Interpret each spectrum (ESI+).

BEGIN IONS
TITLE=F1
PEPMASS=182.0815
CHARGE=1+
58.0656 1
79.0214 7
81.0171 1
87.0441 2
91.0542 7 C7H7+ (loss of C2H5NO3)
95.0491 2 C6H7O+ (loss of C3H5NO2)
96.0444 2
119.0493 22 C8H7O+ (loss of CH5NO2)
120.0527 2
123.0442 36 C7H7O2+ (loss of C2H5NO)
123.0918 1
124.0475 3
136.0760 100 C8H10NO+ (loss of CH2O2)
137.0793 10
147.0442 21 C9H7O2+ (loss of H2O + NH3)
148.0475 2
165.0547 41 C9H9O3+ (loss of NH3)
166.0579 4
182.0814 14 C9H12NO3+ precursor
END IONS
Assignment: Tyrosine, C9H11NO3, [M+H]+, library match (level 2). SMILES NC(Cc1ccc(O)cc1)C(=O)O. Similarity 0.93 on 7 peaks. tR 0.3 min.

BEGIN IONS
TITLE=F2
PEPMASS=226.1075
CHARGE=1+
55.0547 25 C4H7+
70.0654 30 C4H8N+
74.0602 5 C3H8NO+
81.0336 5 C5H5O+
83.0492 11 C5H7O+
83.0604 6
84.0445 14 C4H6NO+
84.0809 9 C5H10N+
87.0441 7 C4H7O2+
101.0597 50 C5H9O2+
108.0444 43 C6H6NO+
110.0713 8
111.0442 17 C6H7O2+
116.0707 11 C5H10NO2+
120.0809 10 C8H10N+
125.0711 7
126.0551 64 C6H8NO2+
127.0867 8
149.0709 6
167.0706 11 C9H11O3+ (loss of C2H5NO)
167.0815 22
179.0896 10
180.1022 5 C10H14NO2+ (loss of CH2O2)
181.0973 15
207.1131 5
208.0970 29 C11H14NO3+ (loss of H2O)
209.0921 29
226.1075 100 C11H16NO4+ precursor
END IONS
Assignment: Composition C11H16NO4+; not identified further. (p = 1.00). tR 0.4 min.

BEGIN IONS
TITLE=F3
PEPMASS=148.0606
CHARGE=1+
56.0500 3 C3H6N+ (loss of C2H4O4)
79.0544 2
84.0445 100 C4H6NO+ (loss of CH2O2 + H2O)
84.0809 7
85.0285 3 C4H5O2+ (loss of CH5NO2)
85.0478 5
87.0441 34
88.0393 2
102.0550 32 C4H8NO2+ (loss of CH2O2)
103.0543 4
103.0583 2
105.0336 3
107.0492 2
130.0501 31 C5H8NO3+ (loss of H2O)
130.0865 3
131.0535 2
132.0447 4
148.0607 7 C5H10NO4+ precursor
END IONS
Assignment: glutamic acid, C5H9NO4, [M+H]+, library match (level 2). SMILES NC(CCC(=O)O)C(=O)O. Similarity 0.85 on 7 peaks. tR 0.6 min.

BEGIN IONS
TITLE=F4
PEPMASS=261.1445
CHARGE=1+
69.0702 4
83.0605 2
84.0445 44 C4H6NO+
84.0808 1
85.0478 2
86.0965 65 C5H12N+
87.0998 4
102.0550 10 C4H8NO2+
116.0344 1
129.0660 28 C5H9N2O2+
130.0694 1
132.1022 41 C6H14NO2+
133.1055 3
141.0662 2
143.1181 13 C7H15N2O+
144.1214 3
169.1336 3
171.1129 3
197.1289 100 C10H17N2O2+ (loss of CH2O2 + H2O)
198.1324 12
225.1233 5 C11H17N2O3+ (loss of 2 H2O)
242.1498 4
243.1339 44 C11H19N2O4+ (loss of H2O)
244.0970 1
244.1375 6
END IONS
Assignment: Ion C11H21N2O5+, likely [M+H]+ of C11H20N2O5; structure open. Class: Carboxylic acids and derivatives. (p = 0.98). tR 0.6 min.
Possible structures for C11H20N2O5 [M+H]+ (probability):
glutamylisoleucine, CCC(C)C(NC(=O)C(N)CCC(=O)O)C(=O)O 0.43
Glu-Leu, CC(C)CC(NC(=O)C(N)CCC(=O)O)C(=O)O 0.03
gamma-Glu-Ile, CCC(C)C(NC(=O)CCC(N)C(=O)O)C(=O)O 0.03
other 0.51

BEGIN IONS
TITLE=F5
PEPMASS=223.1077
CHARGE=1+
55.0547 3
60.0448 2
70.0654 2
84.0809 3
86.0965 2
88.0393 6 C3H6NO2+
90.0550 2
101.0598 6 C5H9O2+
107.0492 2
108.0444 9 C6H6NO+
120.0809 100 C8H10N+
121.0843 10
123.0441 6 C7H7O2+
123.0918 3
124.0759 4
125.0711 2
137.0462 3
153.0408 7
155.9747 4
165.0546 4
177.9563 3
178.0499 2
178.0864 6 C10H12NO2+ (loss of CH3NO)
200.9729 3
205.0720 3
206.0812 3
207.1129 19
223.1074 5 C11H15N2O3+ precursor
END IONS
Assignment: Ion C11H15N2O3+, likely [M+H]+ of C11H14N2O3; structure open. Class: Carboxylic acids and derivatives. (p = 0.91). tR 0.6 min.

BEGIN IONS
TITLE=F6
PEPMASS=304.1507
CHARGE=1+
70.0654 4
72.0810 5 C4H10N+
84.0445 6 C4H6NO+
84.0808 6 C5H10N+
86.0965 100 C5H12N+
87.0998 7
88.0393 9 C3H6NO2+
99.0439 4
101.0710 20 C4H9N2O+
116.0707 3
127.0504 87 C5H7N2O2+
128.0537 5
132.1021 83 C6H14NO2+
133.1054 6
143.1181 9 C7H15N2O+
145.0610 25 C5H9N2O3+
166.0863 3
173.0559 33 C6H9N2O4+
174.0592 3
183.1128 6 C9H15N2O2+
187.1081 3
189.1235 10 C8H17N2O3+
201.1238 6 C9H17N2O3+
204.0508 3
212.0923 3
240.1342 7 C11H18N3O3+ (loss of CH2O2 + H2O)
247.1283 7 C10H19N2O5+ (loss of C2H3NO)
304.1542 4 C12H22N3O6+ precursor
END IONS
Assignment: Ion C12H22N3O6+, likely [M+H]+ of C12H21N3O6; structure open. (p = 0.97). tR 0.7 min.
Possible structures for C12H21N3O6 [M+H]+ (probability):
Gly-Asp-Leu, CC(C)CC(NC(=O)C(CC(=O)O)NC(=O)CN)C(=O)O 0.11
Gly-Asp-Ile, CCC(C)C(NC(=O)C(CC(=O)O)NC(=O)CN)C(=O)O 0.11
other 0.78

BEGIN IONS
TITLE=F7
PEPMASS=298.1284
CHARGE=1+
70.0654 7
84.0809 5
85.0284 5 C4H5O2+
86.0964 6
87.0316 11
91.0542 12 C7H7+
116.0707 5
120.0809 52 C8H10N+
121.0843 5
130.0654 10 C9H8N+
131.0499 5 C9H7O+
131.0579 25
132.0810 26 C9H10N+
144.0810 15 C10H10N+
156.0809 10 C11H10N+
162.0913 6 C10H12NO+
166.0863 10 C9H12NO2+
178.0862 8 C10H12NO2+
198.0916 11 C13H12NO+
216.1019 16 C13H14NO2+ (loss of CH6O4)
234.1124 94 C13H16NO3+ (loss of CH2O2 + H2O)
235.1160 16
244.0969 5 C14H14NO3+ (loss of 3 H2O)
252.1229 12 C13H18NO4+ (loss of CH2O2)
262.1073 45 C14H16NO4+ (loss of 2 H2O)
263.1108 6
280.1178 100 C14H18NO5+ (loss of H2O)
281.1212 21
END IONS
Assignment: Level 3: related to the [M+H]+ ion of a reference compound, O=CC(NC(Cc1ccccc1)C(=O)O)C(O)C(O)C(O)CO, with -CH2O (-30.0106 Da). (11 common, 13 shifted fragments) So [M+H]+ of C14H19NO6. The formula is firmer than the structure. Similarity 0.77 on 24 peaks. tR 0.7 min.

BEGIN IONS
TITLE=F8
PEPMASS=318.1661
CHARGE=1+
70.0654 5 C4H8N+
84.0445 21 C4H6NO+
84.0809 5 C5H10N+
86.0965 92 C5H12N+
87.0999 5
96.0444 13 C5H6NO+
102.0550 38 C4H8NO2+
105.0700 10 C8H9+
116.0707 17 C5H10NO2+
124.0395 29 C6H6NO2+
130.0500 5 C5H8NO3+
132.1022 59 C6H14NO2+
141.0661 95 C6H9N2O2+
142.0503 6 C6H8NO3+
142.0693 6
143.0818 11 C6H11N2O2+
158.0924 6 C6H12N3O2+
159.0764 100 C6H11N2O3+
160.0799 6
161.0921 12 C6H13N2O3+
169.0610 4 C7H9N2O3+
170.0450 5 C7H8NO4+
187.0716 68 C7H11N2O4+
189.0873 13 C7H13N2O4+
197.1289 11 C10H17N2O2+
201.1238 30 C9H17N2O3+
243.1341 10 C11H19N2O4+ (loss of C2H5NO2)
301.1177 8
END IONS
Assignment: Ion C13H24N3O6+, likely [M+H]+ of C13H23N3O6; structure open. (p = 1.00). tR 0.7 min.
Possible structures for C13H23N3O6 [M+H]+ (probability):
Gly-Glu-Ile, CCC(C)C(NC(=O)C(CCC(=O)O)NC(=O)CN)C(=O)O 0.10
Gly-Glu-Leu, CC(C)CC(NC(=O)C(CCC(=O)O)NC(=O)CN)C(=O)O 0.09
other 0.81

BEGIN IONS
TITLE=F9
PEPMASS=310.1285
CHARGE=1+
70.0654 28 C4H8N+
72.0810 8 C4H10N+
81.0336 7 C5H5O+
84.0444 7 C4H6NO+
84.0809 15 C5H10N+
86.0965 19 C5H12N+
96.0443 12 C5H6NO+
101.0597 4 C5H9O2+
116.0708 100 C5H10NO2+
118.0864 5 C5H12NO2+
120.0810 5 C8H10N+
129.1026 7
130.0501 7 C5H8NO3+
130.0866 6 C6H12NO2+
136.0759 4 C8H10NO+
139.0395 5 C7H7O3+
165.0547 21 C9H9O3+
169.1337 11
195.0659 20 C10H11O4+
197.1288 7
222.8330 4
246.1127 5 C14H16NO3+ (loss of CH2O2 + H2O)
264.1235 7 C14H18NO4+ (loss of CH2O2)
266.1500 6
274.0918 5
275.0326 4
292.1025 4
310.1287 14 C15H20NO6+ precursor
END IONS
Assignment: Ion C15H20NO6+, likely [M+H]+ of C15H19NO6; structure open. (p = 0.96). tR 0.8 min.

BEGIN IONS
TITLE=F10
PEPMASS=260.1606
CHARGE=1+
70.0654 6
72.0810 3
81.0336 8
84.0445 24 C4H6NO+
84.0808 4
86.0965 100 C5H12N+
87.0999 4
101.0710 81 C4H9N2O+
102.0550 8 C4H8NO2+
102.0743 3
116.0708 2
129.0661 35 C5H9N2O2+
129.1023 2
130.0502 3 C5H8NO3+
132.1022 87 C6H14NO2+
133.1057 5
136.0759 2
141.0662 3 C6H9N2O2+
197.1289 31 C10H17N2O2+ (loss of CH5NO2)
198.1126 4 C10H16NO3+ (loss of CH6N2O)
202.1081 3
203.1393 3
214.1441 3
216.1227 3
225.1230 3
233.0923 2
242.1501 3 C11H20N3O3+ (loss of H2O)
243.1339 23 C11H19N2O4+ (loss of NH3)
END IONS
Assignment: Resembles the [M+H]+ spectrum of gamma-Glutamylleucine (CC(C)CC(NC(=O)CCC(N)C(=O)O)C(=O)O, m/z 261.1445); the precursor differs by +HN -O. (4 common, 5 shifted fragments) Likely C11H21N3O4, observed as [M+H]+. The link is tentative. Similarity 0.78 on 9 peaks. tR 0.8 min.

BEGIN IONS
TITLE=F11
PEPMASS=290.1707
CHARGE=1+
55.0547 4
60.0448 11 C2H6NO+
70.0654 7 C4H8N+
72.0810 4
74.0603 10 C3H8NO+
81.0337 6 C5H5O+
84.0808 3
86.0601 16 C4H8NO+
86.0965 37 C5H12N+
87.0553 8 C3H7N2O+
96.0444 3
100.0757 4 C5H10NO+
101.0598 17 C5H9O2+
113.0710 10 C5H9N2O+
114.0914 4
118.0864 3
130.0865 3
131.0818 100 C5H11N2O2+
132.0851 6
132.1021 39 C6H14NO2+
146.0813 9 C6H12NO3+
159.0764 66 C6H11N2O3+
160.0798 5
189.1236 3
203.1393 7 C9H19N2O3+ (loss of C3H5NO2)
203.9970 5
222.0074 5
272.1606 6 C12H22N3O4+ (loss of H2O)
END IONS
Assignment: Ion C12H24N3O5+, likely [M+H]+ of C12H23N3O5; structure open. (p = 0.98). tR 0.8 min.

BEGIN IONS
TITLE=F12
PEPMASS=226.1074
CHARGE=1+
55.0547 12 C4H7+
56.0580 1
59.0496 2
70.0654 1
82.0652 1
83.0492 5 C5H7O+
84.0445 1
101.0598 22 C5H9O2+
102.0631 1
113.9638 1
116.0707 1
126.0551 50 C6H8NO2+
127.0394 1
127.0585 3
152.0708 1
166.0866 1
167.0703 1
181.0973 1
187.0052 1
208.0971 2
209.1287 1
226.1073 100 C11H16NO4+ precursor
END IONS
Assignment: Ion C11H16NO4+, likely [M+H]+ of C11H15NO4; structure open. (p = 0.95). tR 0.8 min.
Possible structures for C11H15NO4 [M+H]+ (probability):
5-(3-hydroxy-2-methyl-4-oxo-1-pyridinyl)pentanoic acid, Cc1c(O)c(=O)ccn1CCCCC(=O)O 0.17
Cc1cc(O)cc(=O)n1CCCCC(=O)O (in silico) 0.06
other 0.77

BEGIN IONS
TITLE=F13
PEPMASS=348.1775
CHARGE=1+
60.0448 17 C2H6NO+
70.0654 9 C4H8N+
72.0811 15 C4H10N+
74.0603 31 C3H8NO+
84.0444 18 C4H6NO+
84.0808 17 C5H10N+
86.0965 78 C5H12N+
102.0550 10 C4H8NO2+
116.0707 16 C5H10NO2+
118.0864 12 C5H12NO2+
126.0551 30 C6H8NO2+
129.0660 17 C5H9N2O2+
132.1022 62 C6H14NO2+
144.0658 21 C6H10NO3+
153.0660 8 C7H9N2O2+
154.0500 23 C7H8NO3+
167.0816 50 C8H11N2O2+
168.0849 12
171.0765 44 C7H11N2O3+
188.0710 8 C11H10NO2+
189.0872 89 C7H13N2O4+
199.0718 8 C8H11N2O4+
201.1238 15 C9H17N2O3+
217.0818 100 C8H13N2O5+
233.1495 8 C10H21N2O4+
247.1287 11 C10H19N2O5+
258.1122 8
316.1863 15
END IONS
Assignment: Ion C14H26N3O7+, likely [M+H]+ of C14H25N3O7; structure open. (p = 0.96). tR 0.9 min.

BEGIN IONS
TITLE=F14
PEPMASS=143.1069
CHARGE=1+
55.0547 16 C4H7+ (loss of C4H8O2)
57.0703 10 C4H9+ (loss of C4H6O2)
67.0545 5 C5H7+ (loss of C3H8O2)
69.0338 10 C4H5O+ (loss of C4H10O)
69.0702 5 C5H9+ (loss of C3H6O2)
71.0494 100 C4H7O+ (loss of C4H8O)
72.0527 5
73.0650 14 C4H9O+ (loss of C4H6O)
79.0543 6 C6H7+ (loss of C2H8O2)
81.0700 6 C6H9+ (loss of C2H6O2)
83.0492 14 C5H7O+ (loss of C3H8O)
83.0856 13 C6H11+ (loss of C2H4O2)
84.9597 32
85.0648 57 C5H9O+ (loss of C3H6O)
86.0601 4
97.0648 6 C6H9O+ (loss of C2H6O)
97.1012 26 C7H13+ (loss of CH2O2)
98.0600 5
99.0440 6 C5H7O2+ (loss of C3H8)
100.1120 5
107.0855 66 C8H11+ (loss of 2 H2O)
108.0889 6
114.1153 4
120.0237 7
122.0194 5
125.0963 44 C8H13O+ (loss of H2O)
126.0995 4
143.1068 18 C8H15O2+ precursor
END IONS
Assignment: Composition C8H15O2+; not identified further. (p = 1.00). tR 0.9 min.

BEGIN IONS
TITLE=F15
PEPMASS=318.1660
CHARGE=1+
70.0654 6 C4H8N+
72.0810 12 C4H10N+
84.0444 16 C4H6NO+
84.0808 7 C5H10N+
86.0965 70 C5H12N+
88.0393 7 C3H6NO2+
96.0444 11 C5H6NO+
101.0710 5 C4H9N2O+
102.0549 18 C4H8NO2+
114.0552 5 C5H8NO2+
115.0868 6 C5H11N2O+
124.0396 17 C6H6NO2+
129.1025 5 C6H13N2O+
132.1022 50 C6H14NO2+
141.0661 78 C6H9N2O2+
142.0694 6
143.1183 11 C7H15N2O+
159.0764 100 C6H11N2O3+
160.0798 5
173.1286 25 C8H17N2O2+
187.0716 45 C7H11N2O4+
188.0748 4
197.1287 4
201.1238 14 C9H17N2O3+
243.1340 6 C11H19N2O4+ (loss of C2H5NO2)
247.1289 5 C10H19N2O5+ (loss of C3H5NO)
296.9630 6
314.9732 5
END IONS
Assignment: Ion C13H24N3O6+, likely [M+H]+ of C13H23N3O6; structure open. (p = 0.99). tR 0.9 min.

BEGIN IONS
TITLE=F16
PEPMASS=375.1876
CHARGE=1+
70.0655 4 C4H8N+
72.0812 5 C4H10N+
84.0445 26 C4H6NO+
86.0965 100 C5H12N+
87.0554 12 C3H7N2O+
88.0394 8 C3H6NO2+
98.0238 4
102.0550 29 C4H8NO2+
115.0505 6 C4H7N2O2+
129.0664 5 C5H9N2O2+
130.0504 4
132.1022 60 C6H14NO2+
157.0611 5 C6H9N2O3+
181.0610 24 C8H9N2O3+
185.0562 4 C7H9N2O4+
197.1291 4 C10H17N2O2+
199.0717 20 C8H11N2O4+
201.1237 8 C9H17N2O3+
209.0564 5
216.0977 10 C8H14N3O4+
217.0820 15 C8H13N2O5+
226.0822 14 C9H12N3O4+
227.0665 10 C9H11N2O5+
243.1346 5 C11H19N2O4+
244.0928 15 C9H14N3O5+
245.0771 13 C9H13N2O6+
247.1295 6 C10H19N2O5+
294.1446 8 C14H20N3O4+ (loss of CH7NO3)
END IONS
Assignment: Ion C15H27N4O7+, likely [M+H]+ of C15H26N4O7; structure open. (p = 0.99). tR 0.9 min.
Possible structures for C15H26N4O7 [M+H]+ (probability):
Asn-Glu-Ile, CCC(C)C(NC(=O)C(CCC(=O)O)NC(=O)C(N)CC(N)=O)C(=O)O 0.09
Asn-Glu-Leu, CC(C)CC(NC(=O)C(CCC(=O)O)NC(=O)C(N)CC(N)=O)C(=O)O 0.06
other 0.85

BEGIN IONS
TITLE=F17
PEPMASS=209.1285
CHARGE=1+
55.0547 8 C4H7+
70.0654 17 C4H8N+
71.0858 9 C5H11+
72.0810 7 C4H10N+
84.0808 7 C5H10N+
86.0965 7 C5H12N+
87.0441 17 C4H7O2+
96.0444 100 C5H6NO+
105.0335 28 C7H5O+
111.0806 8 C7H11O+ (loss of C4H6N2O)
111.0917 22 C6H11N2+ (loss of C5H6O2)
114.0914 9 C6H12NO+ (loss of C5H5NO)
123.0553 19 C6H7N2O+ (loss of C5H10O)
129.0183 7
137.0599 8 C8H9O2+ (loss of C3H8N2)
139.0868 13 C7H11N2O+ (loss of C4H6O)
148.1122 8 C10H14N+ (loss of CH3NO2)
149.0598 87 C9H9O2+ (loss of C2H8N2)
149.1075 9 C9H13N2+ (loss of C2H4O2)
151.0392 9
155.1067 30 C9H15O2+ (loss of C2H2N2)
164.0704 23 C9H10NO2+ (loss of C2H7N)
164.1071 10 C10H14NO+ (loss of CH3NO)
168.0653 7
181.0973 12 C9H13N2O2+ (loss of C2H4)
187.9169 7
192.1022 19 C11H14NO2+ (loss of NH3)
209.1285 96 C11H17N2O2+ precursor
END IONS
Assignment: Composition C11H17N2O2+; not identified further. (p = 0.93). tR 1.0 min.

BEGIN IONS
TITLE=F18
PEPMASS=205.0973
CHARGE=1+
118.0652 7 C8H8N+ (loss of C3H5NO2)
132.0810 4 C9H10N+ (loss of C2H3NO2)
144.0809 13 C10H10N+ (loss of CH3NO2)
145.0842 2
146.0602 78 C9H8NO+ (loss of C2H5NO)
147.0634 8
159.0916 8 C10H11N2+ (loss of CH2O2)
170.0600 4 C11H8NO+ (loss of H2O + NH3)
188.0708 100 C11H10NO2+ (loss of NH3)
189.0742 13
205.0972 1 C11H13N2O2+ precursor
END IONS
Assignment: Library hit: Tryptophan; C11H12N2O2; [M+H]+; NC(Cc1c[nH]c2ccccc12)C(=O)O. Ambiguous: O=C(O)CNCc1c[nH]c2ccccc12 fits too. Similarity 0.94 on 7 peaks. tR 1.0 min.

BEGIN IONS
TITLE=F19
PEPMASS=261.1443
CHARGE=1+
70.0654 1
84.0445 31 C4H6NO+
84.0809 2
85.0478 1
86.0601 4 C4H8NO+
86.0965 100 C5H12N+
87.0999 5
97.0760 2
102.0549 2 C4H8NO2+
120.0809 1
130.0501 16 C5H8NO3+
132.1022 60 C6H14NO2+
133.1056 4
142.0501 3 C6H8NO3+
143.1069 1
145.0972 1
150.0585 2
152.1071 1 C9H14NO+
164.9205 2
169.0861 2 C9H13O3+ (loss of C2H8N2O2)
198.1129 13 C10H16NO3+ (loss of CH5NO2)
199.1166 2
213.0875 1
214.1439 2
243.1341 2 C11H19N2O4+ (loss of H2O)
244.1178 13 C11H18NO5+ (loss of NH3)
245.1214 1
261.1440 13 C11H21N2O5+ precursor
END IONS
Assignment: gamma-Glutamylleucine, C11H20N2O5, [M+H]+, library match (level 2). SMILES CC(C)CC(NC(=O)CCC(N)C(=O)O)C(=O)O Regioisomers cannot be ruled out by MS2. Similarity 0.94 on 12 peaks. tR 1.1 min.

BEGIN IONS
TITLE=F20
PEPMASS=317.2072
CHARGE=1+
70.0654 3
72.0810 3
84.0444 3
84.0809 100 C5H10N+
85.0843 6
86.0965 24 C5H12N+
87.0441 9 C4H7O2+
98.0964 3
116.0707 3
128.0708 13 C6H10NO2+
129.1025 8 C6H13N2O+
130.0865 31 C6H12NO2+
132.1022 10 C6H14NO2+
140.0710 8 C7H10NO2+
141.0663 3
142.0865 21 C7H12NO2+
143.1180 2
147.1130 27 C6H15N2O2+
155.1177 4 C8H15N2O+
158.0811 3
169.0608 2
186.0764 25 C8H12NO4+
187.0798 2
188.0703 3
203.1028 3
254.1752 4 C14H24NO3+ (loss of CH5NO2)
299.1961 2
317.2070 20 C15H29N2O5+ precursor
END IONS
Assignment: Ion C15H29N2O5+, likely [M+H]+ of C15H28N2O5; structure open. (p = 0.79). tR 1.1 min.
Possible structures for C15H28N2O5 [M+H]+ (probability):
9-[[(5S)-5-amino-5-carboxypentyl]amino]-9-oxononanoic acid, NC(CCCCNC(=O)CCCCCCCC(=O)O)C(=O)O 0.13
9-[[(1S)-5-amino-1-carboxypentyl]amino]-9-oxononanoic acid, NCCCCC(NC(=O)CCCCCCCC(=O)O)C(=O)O (in silico) 0.04
other 0.83

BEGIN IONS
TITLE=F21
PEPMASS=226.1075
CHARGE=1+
55.0548 5 C4H7+
70.0654 2
83.0492 2
86.0965 2
99.0442 2
101.0598 10 C5H9O2+
107.0855 2
109.1013 1
110.0601 2
113.9638 2
114.0915 100 C6H12NO+
115.0948 1
123.0807 2
126.0552 24 C6H8NO2+
127.0585 2
128.0708 2
139.1121 1
151.0758 2
151.1114 1
181.1334 2
182.0814 1
207.1127 2
208.0971 2
208.1082 12
209.0811 1
209.1114 2
209.1539 1
226.1074 38 C11H16NO4+ precursor
END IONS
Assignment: Ion C11H16NO4+, likely [M+H]+ of C11H15NO4; structure open. (p = 0.87). tR 1.2 min.

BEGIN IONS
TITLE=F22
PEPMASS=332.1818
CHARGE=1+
70.0654 9 C4H8N+
72.0811 100 C4H10N+
84.0445 13 C4H6NO+
84.0809 15 C5H10N+
86.0965 55 C5H12N+
91.8900 5
102.0550 39 C4H8NO2+
110.0603 5 C6H8NO+
116.0707 8 C5H10NO2+
118.0864 11 C5H12NO2+
120.0810 5 C8H10N+
129.1026 5 C6H13N2O+
130.0867 17 C6H12NO2+
132.1021 31 C6H14NO2+
142.0864 8 C7H12NO2+
149.0599 36 C9H9O2+
155.0817 27 C7H11N2O2+
169.0972 13 C8H13N2O2+
173.0922 57 C7H13N2O3+
174.0961 6
175.1079 17 C7H15N2O3+
187.1081 32 C8H15N2O3+
201.0872 30 C8H13N2O4+
203.1030 5 C8H15N2O4+
215.1025 25 C9H15N2O4+
233.1132 22 C9H17N2O5+ (loss of C5H9NO)
243.1338 6 C11H19N2O4+ (loss of C3H7NO2)
262.8571 5
END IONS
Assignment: Ion C14H26N3O6+, likely [M+H]+ of C14H25N3O6; structure open. (p = 0.97). tR 1.2 min.
